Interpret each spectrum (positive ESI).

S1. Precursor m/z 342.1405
(85.029 999) C4H5O2+
(87.044 64) C4H7O2+
(97.029 218) C5H5O2+
(99.044 103) C5H7O2+
(111.044 41) C6H7O2+
(115.039 48) C5H7O3+
(127.039 814) C6H7O3+
(145.050 620) C6H9O4+ loss of C6H15NO6
(163.060 70) C6H11O5+ loss of C6H13NO5
(229.071 41) C10H13O6+ loss of C2H11NO4
(239.055 43) C11H11O6+ loss of CH13NO4
(300.990 47)
(319.001 113)
Assignment: Likely formula C12H20O10 ([M+NH4]+, ion C12H24NO10+). RT = 43 s.
Candidates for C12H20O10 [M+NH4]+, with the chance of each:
- bis-fructose 2',1:2,1'-dianhydride, OCC1OC2(COC3(CO2)OC(CO)C(O)C3O)C(O)C1O: 11%
- OCC1OC(O)C(O)C(O)C1OC1OC2COC(C2O)C1O: 10%
- OCC1OC2OCC3(OCC(O)C(O)C3O)OC2C(O)C1O: 10%
- OCC1OC2OC3C(OC(CO)C(O)C3O)OC2C(O)C1O: 10%
- OCC1OC2OCC3(OC(CO)C(O)C3O)OC2C(O)C1O: 9%
- not listed: 50%

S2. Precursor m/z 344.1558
(85.029 920) C4H5O2+
(87.044 143) C4H7O2+
(91.039 203) C3H7O3+
(97.029 999) C5H5O2+
(99.044 68) C5H7O2+
(103.039 55) C4H7O3+
(109.028 94) C6H5O2+
(115.039 825) C5H7O3+
(127.039 956) C6H7O3+
(133.050 807) C5H9O4+
(145.050 815) C6H9O4+ loss of C6H17NO6
(163.060 655) C6H11O5+ loss of C6H15NO5
(165.076 71) C6H13O5+ loss of C6H13NO5
(241.071 178) C11H13O6+ loss of CH13NO4
(259.081 107) C11H15O7+ loss of CH11NO3
(295.103 136) C11H19O9+ loss of CH7NO
Assignment: Likely formula C12H22O10 ([M+NH4]+, ion C12H26NO10+). Likely class: Organooxygen compounds. RT = 52 s

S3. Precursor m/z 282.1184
(81.034 82) C5H5O+
(85.029 81) C4H5O2+ loss of C6H15NO6
(96.044 58)
(97.029 592) C5H5O2+ loss of C5H15NO6
(99.044 85) C5H7O2+ loss of C5H13NO6
(109.028 82) C6H5O2+ loss of C4H15NO6
(115.039 50) C5H7O3+ loss of C5H13NO5
(123.044 46) C7H7O2+ loss of C3H13NO6
(126.055 41)
(127.039 839) C6H7O3+ loss of C4H13NO5
(145.050 55) C6H9O4+ loss of C4H11NO4
(187.060 999) C8H11O5+ loss of C2H9NO3
(197.045 171) C9H9O5+ loss of CH11NO3
(205.071 386) C8H13O6+ loss of C2H7NO2
(205.090 52)
(215.056 63) C9H11O6+ loss of CH9NO2
(229.071 42) C10H13O6+ loss of 2 H2O + NH3
(232.082 54) C9H14NO6+ loss of CH6O2
(233.065 126) C9H13O7+ loss of CH7NO
(250.092 60) C9H16NO7+ loss of CH4O
(264.048 56)
(282.118 83) C10H20NO8+ precursor
Assignment: Likely formula C10H16O8 ([M+NH4]+, ion C10H20NO8+). RT = 55 s

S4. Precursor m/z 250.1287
(83.049 78) C5H7O+ loss of C5H13NO5
(84.045 403) C4H6NO+ loss of C6H14O5
(85.029 75) C4H5O2+ loss of C6H15NO4
(90.055 91) C3H8NO2+ loss of C7H12O4
(96.045 134) C5H6NO+ loss of C5H14O5
(97.028 113) C5H5O2+ loss of C5H15NO4
(98.060 196) C5H8NO+ loss of C5H12O5
(99.044 63) C5H7O2+ loss of C5H13NO4
(100.076 65) C5H10NO+ loss of C5H10O5
(108.045 115) C6H6NO+ loss of C4H14O5
(109.029 87) C6H5O2+ loss of C4H15NO4
(110.060 168) C6H8NO+ loss of C4H12O5
(111.044 250) C6H7O2+ loss of C4H13NO4
(114.055 89) C5H8NO2+ loss of C5H12O4
(116.071 57) C5H10NO2+ loss of C5H10O4
(126.055 999) C6H8NO2+ loss of C4H12O4
(127.039 72) C6H7O3+ loss of C4H13NO3
(128.071 347) C6H10NO2+ loss of C4H10O4
(132.066 82) C5H10NO3+ loss of C5H10O3
(138.055 823) C7H8NO2+ loss of C3H12O4
(140.071 328) C7H10NO2+ loss of C3H10O4
(141.055 207) C7H9O3+ loss of C3H11NO3
(144.066 87) C6H10NO3+ loss of C4H10O3
(146.081 96) C6H12NO3+ loss of C4H8O3
(156.066 65) C7H10NO3+ loss of C3H10O3
(158.082 282) C7H12NO3+ loss of C3H8O3
(168.066 328) C8H10NO3+ loss of C2H10O3
(182.081 455) C9H12NO3+ loss of CH8O3
(186.077 92) C8H12NO4+ loss of C2H8O2
(200.092 663) C9H14NO4+ loss of CH6O2
(218.103 731) C9H16NO5+ loss of CH4O
Assignment: Likely formula C10H19NO6 ([M+H]+, ion C10H20NO6+). RT = 68 s

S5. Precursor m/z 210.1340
(83.049 259) C5H7O+ loss of C3H13NO4
(85.029 605) C4H5O2+ loss of C4H15NO3
(85.065 157) C5H9O+ loss of C3H11NO4
(87.044 999) C4H7O2+ loss of C4H13NO3
(99.044 318) C5H7O2+ loss of C3H13NO3
(101.023 77) C4H5O3+ loss of C4H15NO2
(101.060 131) C5H9O2+ loss of C3H11NO3
(111.008 40)
(111.044 203) C6H7O2+ loss of C2H13NO3
(113.060 76) C6H9O2+ loss of C2H11NO3
(115.039 53) C5H7O3+ loss of C3H13NO2
(115.076 125) C6H11O2+ loss of C2H9NO3
(129.055 217) C6H9O3+ loss of C2H11NO2
(133.050 77) C5H9O4+ loss of C3H11NO
(143.034 112)
(143.071 215) C7H11O3+ loss of CH9NO2
(161.081 332) C7H13O4+ loss of CH7NO
Assignment: Likely formula C8H16O5 ([M+NH4]+, ion C8H20NO5+). Likely class: Organooxygen compounds. RT = 74 s

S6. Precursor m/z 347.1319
(83.049 10) C5H7O+
(85.029 10) C4H5O2+
(95.050 8) C6H7O+
(97.076 8)
(104.115 8)
(111.009 8)
(111.044 15) C6H7O2+
(112.076 19)
(128.071 32)
(129.018 98) C5H5O4+
(135.081 10) C9H11O+
(142.086 12)
(157.014 17) C6H5O5+ loss of C7H19NaO4
(157.098 15)
(185.081 29) C9H13O4+ loss of C4H11NaO5
(187.058 10) C6H12NaO5+ loss of C7H12O4
(201.074 54) C7H14NaO5+ loss of C6H10O4
(213.130 11)
(231.134 10)
(265.120 27)
(283.129 18)
(297.145 13)
(315.101 10)
(315.156 59)
(329.175 17)
(347.132 999) C13H24NaO9+ precursor
Assignment: Likely formula C13H24O9 ([M+Na]+, ion C13H24NaO9+). RT = 97 s

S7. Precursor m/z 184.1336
(84.044 38) C4H6NO+ loss of C6H12O
(110.060 88) C6H8NO+ loss of C4H10O
(110.097 60) C7H12N+ loss of C3H6O2
(124.076 53) C7H10NO+ loss of C3H8O
(124.112 95) C8H14N+ loss of C2H4O2
(142.050 195)
(142.087 43) C7H12NO2+ loss of C3H6
(152.071 48)
(152.107 940) C9H14NO+ loss of CH4O
(184.133 999) C10H18NO2+ precursor
Assignment: The ion is C10H18NO2+. RT = 120 s

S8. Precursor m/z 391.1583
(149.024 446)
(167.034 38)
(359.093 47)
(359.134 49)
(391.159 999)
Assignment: Unassigned. RT = 135 s

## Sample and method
Source given for the study: environmental samples
Acquired on: Q Exactive
Study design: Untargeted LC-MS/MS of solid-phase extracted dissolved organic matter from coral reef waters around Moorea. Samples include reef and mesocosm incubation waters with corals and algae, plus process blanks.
Setting: coral reef, Moorea
Extract: solid-phase extraction (PPL)
Material: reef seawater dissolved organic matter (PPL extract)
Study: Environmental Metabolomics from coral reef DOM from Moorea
